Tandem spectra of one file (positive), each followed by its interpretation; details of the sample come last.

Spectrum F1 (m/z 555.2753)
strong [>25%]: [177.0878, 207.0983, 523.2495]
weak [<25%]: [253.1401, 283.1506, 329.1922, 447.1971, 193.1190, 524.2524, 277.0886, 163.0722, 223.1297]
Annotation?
Not annotated. Retention 5.2 min.

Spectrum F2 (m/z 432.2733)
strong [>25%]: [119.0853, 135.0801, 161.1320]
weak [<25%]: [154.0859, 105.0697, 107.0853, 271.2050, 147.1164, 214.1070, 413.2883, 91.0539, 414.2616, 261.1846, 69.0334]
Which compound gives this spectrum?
C25H38NO5+; most likely C25H37NO5 as [M+H]+. No structure assigned. Confidence 0.94. Retention 5.5 min.
Annotated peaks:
  69.0334 = C4H5O+
  91.0539 = C7H7+
  105.0697 = C8H9+
  107.0853 = C8H11+
  119.0853 = C9H11+
  135.0801 = C9H11O+
  147.1164 = C11H15+
  154.0859 = C8H12NO2+
  161.1320 = C12H17+
  214.1070 = C10H16NO4+
  261.1846 = C17H25O2+
  271.2050 = C19H27O+
  414.2616 = C25H36NO4+

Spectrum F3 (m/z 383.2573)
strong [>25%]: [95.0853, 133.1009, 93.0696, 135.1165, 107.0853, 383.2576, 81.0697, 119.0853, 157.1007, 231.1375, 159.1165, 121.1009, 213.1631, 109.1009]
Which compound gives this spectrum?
Ion formula C25H35O3+; adduct and structure open. Confidence 1.00. Retention 5.4 min.
Annotated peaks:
  81.0697 = C6H9+
  93.0696 = C7H9+
  95.0853 = C7H11+
  107.0853 = C8H11+
  109.1009 = C8H13+
  119.0853 = C9H11+
  121.1009 = C9H13+
  133.1009 = C10H13+
  135.1165 = C10H15+
  157.1007 = C12H13+
  159.1165 = C12H15+
  213.1631 = C16H21+
  231.1375 = C15H19O2+
  383.2576 = C25H35O3+ (precursor)

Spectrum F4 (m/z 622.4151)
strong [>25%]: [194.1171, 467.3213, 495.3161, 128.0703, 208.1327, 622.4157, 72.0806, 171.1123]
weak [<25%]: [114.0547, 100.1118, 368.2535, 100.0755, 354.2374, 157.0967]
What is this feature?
C32H56N5O7+; most likely C32H55N5O7 as [M+H]+. No structure assigned. Likely class: Peptidomimetics. Confidence 1.00. Retention 6.0 min.
Annotated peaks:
  72.0806 = C4H10N+
  100.0755 = C5H10NO+
  100.1118 = C6H14N+
  114.0547 = C5H8NO2+
  128.0703 = C6H10NO2+
  157.0967 = C7H13N2O2+
  171.1123 = C8H15N2O2+
  194.1171 = C11H16NO2+
  208.1327 = C12H18NO2+
  354.2374 = C18H32N3O4+
  368.2535 = C19H34N3O4+
  467.3213 = C24H43N4O5+
  495.3161 = C25H43N4O6+
  622.4157 = C32H56N5O7+ (precursor)

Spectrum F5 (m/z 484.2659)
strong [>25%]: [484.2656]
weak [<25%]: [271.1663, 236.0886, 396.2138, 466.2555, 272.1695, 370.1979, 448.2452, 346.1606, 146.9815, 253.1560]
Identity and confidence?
C26H39NNaO6+; most likely C26H39NO6 as [M+Na]+. No structure assigned. Confidence 0.92. Retention 6.2 min.
Annotated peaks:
  236.0886 = C10H15NNaO4+
  253.1560 = C16H22NaO+
  271.1663 = C16H24NaO2+
  346.1606 = C17H25NNaO5+
  370.1979 = C20H29NNaO4+
  396.2138 = C22H31NNaO4+
  466.2555 = C26H37NNaO5+
  484.2656 = C26H39NNaO6+ (precursor)

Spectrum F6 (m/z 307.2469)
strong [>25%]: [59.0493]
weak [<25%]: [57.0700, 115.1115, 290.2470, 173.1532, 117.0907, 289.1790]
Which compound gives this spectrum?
C16H35O5+; most likely C16H34O5 as [M+H]+. No structure assigned. Confidence 0.95. Retention 5.4 min.
Possible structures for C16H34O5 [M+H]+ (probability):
  CCCCOCC(C)OCC(C)OCC(C)OCC(C)O, p=30%
  3-[3-[3-(3-butoxypropoxy)propoxy]propoxy]propan-1-ol, CCCCOCCCOCCCOCCCOCCCO, p=24%
  2-[2-[2-(2-butoxypropoxy)propoxy]propoxy]propan-1-ol, CCCCOC(C)COC(C)COC(C)COC(C)CO, p=5%
  other, p=41%
Annotated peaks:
  57.0700 = C4H9+
  59.0493 = C3H7O+
  115.1115 = C7H15O+
  117.0907 = C6H13O2+
  173.1532 = C10H21O2+

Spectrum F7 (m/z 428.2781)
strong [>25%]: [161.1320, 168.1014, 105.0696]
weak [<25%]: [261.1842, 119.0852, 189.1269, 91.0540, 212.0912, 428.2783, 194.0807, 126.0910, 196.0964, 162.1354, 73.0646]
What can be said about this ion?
Ion formula C26H38NO4+; adduct and structure open. Confidence 0.98. Retention 5.8 min.
Annotated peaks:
  73.0646 = C4H9O+
  91.0540 = C7H7+
  105.0696 = C8H9+
  119.0852 = C9H11+
  126.0910 = C7H12NO+
  161.1320 = C12H17+
  168.1014 = C9H14NO2+
  189.1269 = C13H17O+
  194.0807 = C10H12NO3+
  196.0964 = C10H14NO3+
  212.0912 = C10H14NO4+
  261.1842 = C17H25O2+
  428.2783 = C26H38NO4+ (precursor)

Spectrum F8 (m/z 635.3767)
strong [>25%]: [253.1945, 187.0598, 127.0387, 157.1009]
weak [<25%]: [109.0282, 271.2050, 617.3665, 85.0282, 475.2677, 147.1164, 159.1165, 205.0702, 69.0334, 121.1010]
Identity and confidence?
C35H55O10+; most likely C35H54O10 as [M+H]+. No structure assigned. Confidence 0.98. Retention 5.7 min.
Annotated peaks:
  69.0334 = C4H5O+
  85.0282 = C4H5O2+
  109.0282 = C6H5O2+
  121.1010 = C9H13+
  127.0387 = C6H7O3+
  147.1164 = C11H15+
  157.1009 = C12H13+
  159.1165 = C12H15+
  187.0598 = C8H11O5+
  205.0702 = C8H13O6+
  253.1945 = C19H25+
  271.2050 = C19H27O+
  475.2677 = C27H39O7+
  617.3665 = C35H53O9+

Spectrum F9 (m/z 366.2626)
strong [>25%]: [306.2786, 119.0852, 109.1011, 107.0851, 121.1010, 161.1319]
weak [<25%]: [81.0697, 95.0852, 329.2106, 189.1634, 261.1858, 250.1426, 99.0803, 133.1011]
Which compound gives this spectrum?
Ion formula C21H36NO4+; adduct and structure open. Confidence 0.99. Retention 6.2 min.
Annotated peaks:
  81.0697 = C6H9+
  95.0852 = C7H11+
  99.0803 = C6H11O+
  107.0851 = C8H11+
  109.1011 = C8H13+
  119.0852 = C9H11+
  121.1010 = C9H13+
  133.1011 = C10H13+
  161.1319 = C12H17+
  189.1634 = C14H21+
  250.1426 = C14H20NO3+

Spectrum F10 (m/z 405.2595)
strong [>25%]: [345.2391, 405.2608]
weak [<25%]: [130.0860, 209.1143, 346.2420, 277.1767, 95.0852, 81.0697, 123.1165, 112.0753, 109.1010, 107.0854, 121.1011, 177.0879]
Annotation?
C22H38NaO5+; most likely C22H38O5 as [M+Na]+. No structure assigned. Confidence 0.92. Retention 5.2 min.
Annotated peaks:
  81.0697 = C6H9+
  95.0852 = C7H11+
  107.0854 = C8H11+
  109.1010 = C8H13+
  121.1011 = C9H13+
  123.1165 = C9H15+
  177.0879 = C9H14NaO2+
  209.1143 = C10H18NaO3+
  277.1767 = C15H26NaO3+
  345.2391 = C20H34NaO3+
  405.2608 = C22H38NaO5+ (precursor)

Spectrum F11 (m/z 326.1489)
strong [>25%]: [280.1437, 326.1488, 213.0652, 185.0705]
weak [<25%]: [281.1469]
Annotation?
C18H20N3O3+; most likely C18H19N3O3 as [M+H]+. No structure assigned. Confidence 1.00. Retention 5.9 min.
Possible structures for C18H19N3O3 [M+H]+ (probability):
  CCC(C)C(NC(=O)c1cc2c(cn1)[nH]c1ccccc12)C(=O)O, p=5%
  CC(C)CC(NC(=O)c1nccc2c1[nH]c1ccccc12)C(=O)O (in silico), p=4%
  CC(C)CC(NC(=O)c1cc2c(cn1)[nH]c1ccccc12)C(=O)O, p=3%
  other, p=88%
Annotated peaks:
  185.0705 = C11H9N2O+
  213.0652 = C12H9N2O2+
  280.1437 = C17H18N3O+
  326.1488 = C18H20N3O3+ (precursor)

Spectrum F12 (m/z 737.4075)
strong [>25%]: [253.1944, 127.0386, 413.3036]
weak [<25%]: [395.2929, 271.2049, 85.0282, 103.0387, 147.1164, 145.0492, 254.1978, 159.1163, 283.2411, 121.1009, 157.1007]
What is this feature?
Ion formula C39H61O13+; adduct and structure open. Confidence 0.98. Retention 5.2 min.
Annotated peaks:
  85.0282 = C4H5O2+
  103.0387 = C4H7O3+
  121.1009 = C9H13+
  127.0386 = C6H7O3+
  145.0492 = C6H9O4+
  147.1164 = C11H15+
  157.1007 = C12H13+
  159.1163 = C12H15+
  253.1944 = C19H25+
  271.2049 = C19H27O+
  283.2411 = C21H31+
  395.2929 = C27H39O2+
  413.3036 = C27H41O3+

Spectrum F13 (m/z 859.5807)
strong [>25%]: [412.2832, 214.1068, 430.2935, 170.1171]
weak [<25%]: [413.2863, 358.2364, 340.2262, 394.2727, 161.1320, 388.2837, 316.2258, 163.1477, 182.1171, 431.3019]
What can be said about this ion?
Ion formula C52H79N2O8+; adduct and structure open. This ion alone may not settle the call. Confidence 0.91. Retention 6.4 min.
Annotated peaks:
  161.1320 = C12H17+
  163.1477 = C12H19+
  170.1171 = C9H16NO2+
  182.1171 = C10H16NO2+
  214.1068 = C10H16NO4+
  316.2258 = C20H30NO2+
  340.2262 = C22H30NO2+
  358.2364 = C22H32NO3+
  388.2837 = C24H38NO3+
  394.2727 = C26H36NO2+
  412.2832 = C26H38NO3+
  430.2935 = C26H40NO4+

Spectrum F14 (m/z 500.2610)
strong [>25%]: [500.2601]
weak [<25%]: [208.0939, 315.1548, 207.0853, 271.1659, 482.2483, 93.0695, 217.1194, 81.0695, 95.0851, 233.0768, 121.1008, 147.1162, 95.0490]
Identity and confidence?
C26H39NNaO7+; most likely C26H39NO7 as [M+Na]+. No structure assigned. Confidence 0.95. Retention 5.5 min.
Annotated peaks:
  81.0695 = C6H9+
  93.0695 = C7H9+
  95.0490 = C6H7O+
  95.0851 = C7H11+
  121.1008 = C9H13+
  147.1162 = C11H15+
  207.0853 = C8H15O6+
  208.0939 = C9H15NNaO3+
  217.1194 = C12H18NaO2+
  271.1659 = C16H24NaO2+
  315.1548 = C17H24NaO4+
  482.2483 = C26H37NNaO6+
  500.2601 = C26H39NNaO7+ (precursor)

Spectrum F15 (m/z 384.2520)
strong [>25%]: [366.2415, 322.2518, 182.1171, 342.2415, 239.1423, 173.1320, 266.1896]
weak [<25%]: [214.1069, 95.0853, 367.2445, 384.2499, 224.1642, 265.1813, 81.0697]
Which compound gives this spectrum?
Tentative composition C24H34NO3+. Confidence 0.81. Retention 6.5 min.
Annotated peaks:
  81.0697 = C6H9+
  95.0853 = C7H11+
  173.1320 = C13H17+
  182.1171 = C10H16NO2+
  224.1642 = C13H22NO2+
  239.1423 = C17H19O+
  265.1813 = C19H23N+•
  266.1896 = C19H24N+
  322.2518 = C23H32N+
  342.2415 = C22H32NO2+
  366.2415 = C24H32NO2+
  384.2499 = C24H34NO3+ (precursor)

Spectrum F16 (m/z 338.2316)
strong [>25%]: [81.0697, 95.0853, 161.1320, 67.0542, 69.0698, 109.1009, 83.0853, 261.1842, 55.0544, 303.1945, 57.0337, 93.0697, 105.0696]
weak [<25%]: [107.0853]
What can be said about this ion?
C19H32NO4+; most likely C19H28O4 as [M+NH4]+. No structure assigned. Confidence 0.87. Retention 6.1 min.
Annotated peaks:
  55.0544 = C4H7+
  57.0337 = C3H5O+
  67.0542 = C5H7+
  69.0698 = C5H9+
  81.0697 = C6H9+
  83.0853 = C6H11+
  93.0697 = C7H9+
  95.0853 = C7H11+
  105.0696 = C8H9+
  107.0853 = C8H11+
  109.1009 = C8H13+
  161.1320 = C12H17+
  261.1842 = C17H25O2+
  303.1945 = C19H27O3+

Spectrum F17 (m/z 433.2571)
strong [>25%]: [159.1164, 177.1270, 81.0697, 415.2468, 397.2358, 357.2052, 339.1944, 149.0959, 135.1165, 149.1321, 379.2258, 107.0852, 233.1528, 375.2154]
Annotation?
Ion formula C25H37O6+; adduct and structure open. Confidence 1.00. Retention 5.3 min.
Annotated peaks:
  81.0697 = C6H9+
  107.0852 = C8H11+
  135.1165 = C10H15+
  149.0959 = C10H13O+
  149.1321 = C11H17+
  159.1164 = C12H15+
  177.1270 = C12H17O+
  233.1528 = C15H21O2+
  339.1944 = C22H27O3+
  357.2052 = C22H29O4+
  375.2154 = C22H31O5+
  379.2258 = C25H31O3+
  397.2358 = C25H33O4+
  415.2468 = C25H35O5+

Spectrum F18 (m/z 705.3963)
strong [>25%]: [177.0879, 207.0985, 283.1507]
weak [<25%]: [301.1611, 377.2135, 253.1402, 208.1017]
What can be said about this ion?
Not annotated. Retention 5.8 min.

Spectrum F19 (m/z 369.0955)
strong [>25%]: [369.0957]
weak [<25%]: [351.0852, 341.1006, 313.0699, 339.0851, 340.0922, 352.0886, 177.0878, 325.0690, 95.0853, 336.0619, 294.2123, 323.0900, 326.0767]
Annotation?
Ion formula C20H17O7+; adduct and structure open. Confidence 1.00. Retention 5.8 min.
Annotated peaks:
  313.0699 = C17H13O6+
  323.0900 = C19H15O5+
  325.0690 = C18H13O6+
  339.0851 = C19H15O6+
  340.0922 = C19H16O6+•
  341.1006 = C19H17O6+
  351.0852 = C20H15O6+
  369.0957 = C20H17O7+ (precursor)

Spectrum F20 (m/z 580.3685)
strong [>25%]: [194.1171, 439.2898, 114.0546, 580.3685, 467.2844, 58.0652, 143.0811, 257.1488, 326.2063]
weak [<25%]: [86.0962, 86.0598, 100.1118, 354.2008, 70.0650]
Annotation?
Ion formula C29H50N5O7+; adduct and structure open. Likely class: Peptidomimetics. Confidence 1.00. Retention 5.5 min.
Annotated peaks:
  58.0652 = C3H8N+
  70.0650 = C4H8N+
  86.0598 = C4H8NO+
  86.0962 = C5H12N+
  100.1118 = C6H14N+
  114.0546 = C5H8NO2+
  143.0811 = C6H11N2O2+
  194.1171 = C11H16NO2+
  257.1488 = C12H21N2O4+
  326.2063 = C16H28N3O4+
  354.2008 = C17H28N3O5+
  439.2898 = C22H39N4O5+
  467.2844 = C23H39N4O6+
  580.3685 = C29H50N5O7+ (precursor)

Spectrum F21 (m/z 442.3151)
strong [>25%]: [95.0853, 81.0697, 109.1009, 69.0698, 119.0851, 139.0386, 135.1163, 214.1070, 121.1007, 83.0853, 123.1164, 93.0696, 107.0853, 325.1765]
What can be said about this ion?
Ion formula C24H44NO6+; adduct and structure open. Confidence 0.99. Retention 6.5 min.
Annotated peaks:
  69.0698 = C5H9+
  81.0697 = C6H9+
  83.0853 = C6H11+
  93.0696 = C7H9+
  95.0853 = C7H11+
  107.0853 = C8H11+
  109.1009 = C8H13+
  119.0851 = C9H11+
  121.1007 = C9H13+
  123.1164 = C9H15+
  135.1163 = C10H15+
  139.0386 = C7H7O3+
  214.1070 = C10H16NO4+

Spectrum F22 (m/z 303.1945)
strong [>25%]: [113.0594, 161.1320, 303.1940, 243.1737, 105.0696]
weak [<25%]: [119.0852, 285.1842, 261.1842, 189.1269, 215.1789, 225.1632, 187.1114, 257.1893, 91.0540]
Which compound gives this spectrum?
Ion formula C19H27O3+; adduct and structure open. Confidence 1.00. Retention 6.1 min.
Annotated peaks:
  91.0540 = C7H7+
  105.0696 = C8H9+
  113.0594 = C6H9O2+
  119.0852 = C9H11+
  161.1320 = C12H17+
  187.1114 = C13H15O+
  189.1269 = C13H17O+
  215.1789 = C16H23+
  225.1632 = C17H21+
  243.1737 = C17H23O+
  257.1893 = C18H25O+
  261.1842 = C17H25O2+
  285.1842 = C19H25O2+
  303.1940 = C19H27O3+ (precursor)

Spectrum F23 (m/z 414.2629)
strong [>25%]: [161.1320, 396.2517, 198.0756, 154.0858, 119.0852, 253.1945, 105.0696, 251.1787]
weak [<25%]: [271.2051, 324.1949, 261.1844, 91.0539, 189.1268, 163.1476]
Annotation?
C25H36NO4+; most likely C25H35NO4 as [M+H]+. No structure assigned. Confidence 0.94. Retention 5.4 min.
Annotated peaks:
  91.0539 = C7H7+
  105.0696 = C8H9+
  119.0852 = C9H11+
  154.0858 = C8H12NO2+
  161.1320 = C12H17+
  163.1476 = C12H19+
  189.1268 = C13H17O+
  198.0756 = C9H12NO4+
  251.1787 = C19H23+
  253.1945 = C19H25+
  261.1844 = C17H25O2+
  271.2051 = C19H27O+
  324.1949 = C21H26NO2+
  396.2517 = C25H34NO3+

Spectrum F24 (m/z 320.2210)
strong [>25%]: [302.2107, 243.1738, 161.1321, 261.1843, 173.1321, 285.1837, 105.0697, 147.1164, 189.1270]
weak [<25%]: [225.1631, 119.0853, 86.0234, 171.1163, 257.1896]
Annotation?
Ion formula C19H30NO3+; adduct and structure open. Confidence 0.99. Retention 5.7 min.
Annotated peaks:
  86.0234 = C3H4NO2+
  105.0697 = C8H9+
  119.0853 = C9H11+
  147.1164 = C11H15+
  161.1321 = C12H17+
  171.1163 = C13H15+
  173.1321 = C13H17+
  189.1270 = C13H17O+
  225.1631 = C17H21+
  243.1738 = C17H23O+
  257.1896 = C18H25O+
  261.1843 = C17H25O2+
  285.1837 = C19H25O2+
  302.2107 = C19H28NO2+

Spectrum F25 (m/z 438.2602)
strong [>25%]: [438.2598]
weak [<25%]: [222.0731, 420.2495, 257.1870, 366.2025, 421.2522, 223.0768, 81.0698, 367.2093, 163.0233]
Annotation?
C25H37NNaO4+; most likely C25H37NO4 as [M+Na]+. No structure assigned. Confidence 0.98. Retention 6.1 min.
Possible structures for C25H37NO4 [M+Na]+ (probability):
  CC=C(C)C1C=CC2CC(C)CC(C)C2C1C(O)=C1C(=O)NC(CC(C)(C)O)C1=O, p=34%
  CC1CC(C)C2C(C=CC(C3(C)OC3C)C2C(=O)C2=C(O)C(C(C)C)N(C)C2=O)C1, p=12%
  other, p=54%
Annotated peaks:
  81.0698 = C6H9+
  222.0731 = C9H13NNaO4+
  257.1870 = C16H26NaO+
  366.2025 = C21H29NNaO3+
  420.2495 = C25H35NNaO3+
  438.2598 = C25H37NNaO4+ (precursor)

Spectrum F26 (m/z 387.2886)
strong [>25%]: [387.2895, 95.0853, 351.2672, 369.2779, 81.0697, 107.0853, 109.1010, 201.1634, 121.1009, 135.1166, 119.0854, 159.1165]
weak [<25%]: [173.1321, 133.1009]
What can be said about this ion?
Ion formula C25H39O3+; adduct and structure open. Confidence 1.00. Retention 6.2 min.
Annotated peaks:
  81.0697 = C6H9+
  95.0853 = C7H11+
  107.0853 = C8H11+
  109.1010 = C8H13+
  119.0854 = C9H11+
  121.1009 = C9H13+
  133.1009 = C10H13+
  135.1166 = C10H15+
  159.1165 = C12H15+
  173.1321 = C13H17+
  201.1634 = C15H21+
  351.2672 = C25H35O+
  369.2779 = C25H37O2+
  387.2895 = C25H39O3+ (precursor)

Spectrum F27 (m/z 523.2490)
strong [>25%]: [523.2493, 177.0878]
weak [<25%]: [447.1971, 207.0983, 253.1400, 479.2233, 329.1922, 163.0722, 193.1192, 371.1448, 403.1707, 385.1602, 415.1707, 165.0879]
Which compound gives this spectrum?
The ion is best explained as C23H35N6O8+. Retention 5.2 min.
Annotated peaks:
  163.0722 = C6H7N6+
  165.0879 = C6H9N6+
  177.0878 = C7H9N6+
  193.1192 = C8H13N6+
  207.0983 = C8H11N6O+
  253.1400 = C10H17N6O2+
  371.1448 = C16H23N2O8+
  385.1602 = C17H25N2O8+
  403.1707 = C18H23N6O5+
  447.1971 = C20H27N6O6+
  479.2233 = C21H31N6O7+
  523.2493 = C23H35N6O8+ (precursor)

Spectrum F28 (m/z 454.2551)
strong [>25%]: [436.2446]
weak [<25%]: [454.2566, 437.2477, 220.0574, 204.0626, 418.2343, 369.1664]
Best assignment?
C25H37NNaO5+; most likely C25H37NO5 as [M+Na]+. No structure assigned. Confidence 0.96. Retention 5.4 min.
Annotated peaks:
  204.0626 = C9H11NNaO3+
  220.0574 = C9H11NNaO4+
  369.1664 = C20H26NaO5+
  436.2446 = C25H35NNaO4+
  454.2566 = C25H37NNaO5+ (precursor)

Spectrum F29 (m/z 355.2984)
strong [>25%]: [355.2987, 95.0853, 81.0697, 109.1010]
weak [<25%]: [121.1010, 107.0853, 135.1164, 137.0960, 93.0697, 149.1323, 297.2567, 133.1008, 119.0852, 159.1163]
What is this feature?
Ion formula C25H39O+; adduct and structure open. Confidence 1.00. Retention 5.5 min.
Annotated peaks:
  81.0697 = C6H9+
  93.0697 = C7H9+
  95.0853 = C7H11+
  107.0853 = C8H11+
  109.1010 = C8H13+
  119.0852 = C9H11+
  121.1010 = C9H13+
  133.1008 = C10H13+
  135.1164 = C10H15+
  137.0960 = C9H13O+
  149.1323 = C11H17+
  159.1163 = C12H15+
  297.2567 = C22H33+
  355.2987 = C25H39O+ (precursor)

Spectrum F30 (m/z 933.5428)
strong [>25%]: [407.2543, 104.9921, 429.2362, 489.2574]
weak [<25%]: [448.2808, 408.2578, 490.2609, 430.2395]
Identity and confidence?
Unassigned. Retention 6.3 min.

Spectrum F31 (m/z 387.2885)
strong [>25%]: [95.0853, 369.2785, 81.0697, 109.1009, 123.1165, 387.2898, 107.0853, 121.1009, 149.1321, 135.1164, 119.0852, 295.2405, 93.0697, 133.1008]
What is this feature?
Ion formula C25H39O3+; adduct and structure open. Confidence 1.00. Retention 5.4 min.
Annotated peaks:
  81.0697 = C6H9+
  93.0697 = C7H9+
  95.0853 = C7H11+
  107.0853 = C8H11+
  109.1009 = C8H13+
  119.0852 = C9H11+
  121.1009 = C9H13+
  123.1165 = C9H15+
  133.1008 = C10H13+
  135.1164 = C10H15+
  149.1321 = C11H17+
  295.2405 = C22H31+
  369.2785 = C25H37O2+
  387.2898 = C25H39O3+ (precursor)

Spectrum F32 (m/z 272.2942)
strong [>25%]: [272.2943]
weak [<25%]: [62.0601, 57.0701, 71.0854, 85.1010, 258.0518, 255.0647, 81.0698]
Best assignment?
C17H38NO+; most likely C17H37NO as [M+H]+. No structure assigned. Confidence 0.97. Retention 6.2 min.
Possible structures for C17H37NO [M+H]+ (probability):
  CCCCCCCCCCCCCC(C)NCCO (in silico), p=12%
  2-pentadecoxyethanamine, CCCCCCCCCCCCCCCOCCN, p=10%
  other, p=78%
Annotated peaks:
  57.0701 = C4H9+
  62.0601 = C2H8NO+
  71.0854 = C5H11+
  81.0698 = C6H9+
  85.1010 = C6H13+
  272.2943 = C17H38NO+ (precursor)

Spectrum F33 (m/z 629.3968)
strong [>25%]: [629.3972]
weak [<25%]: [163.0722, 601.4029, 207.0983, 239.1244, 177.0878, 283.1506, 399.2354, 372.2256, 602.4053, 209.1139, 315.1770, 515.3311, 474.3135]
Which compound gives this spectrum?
C31H54N6NaO6+; most likely C31H54N6O6 as [M+Na]+. No structure assigned. This ion alone may not settle the call. Confidence 0.92. Retention 5.3 min.
Annotated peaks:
  372.2256 = C19H31N3NaO3+
  601.4029 = C30H54N6NaO5+
  629.3972 = C31H54N6NaO6+ (precursor)

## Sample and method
Source: Alternaria
MS platform: Q Exactive
Study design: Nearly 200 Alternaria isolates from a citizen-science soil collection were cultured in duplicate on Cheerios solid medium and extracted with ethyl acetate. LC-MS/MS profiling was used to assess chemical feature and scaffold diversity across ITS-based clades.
Sample: extract: ethyl acetate; method: C18 reverse phase, positive ESI, Q Exactive; time: 3 weeks; material: fungal culture extract
Study: Chemical and Genetic Fungal Diversity
Tags: LCMS, ALTERNARIA
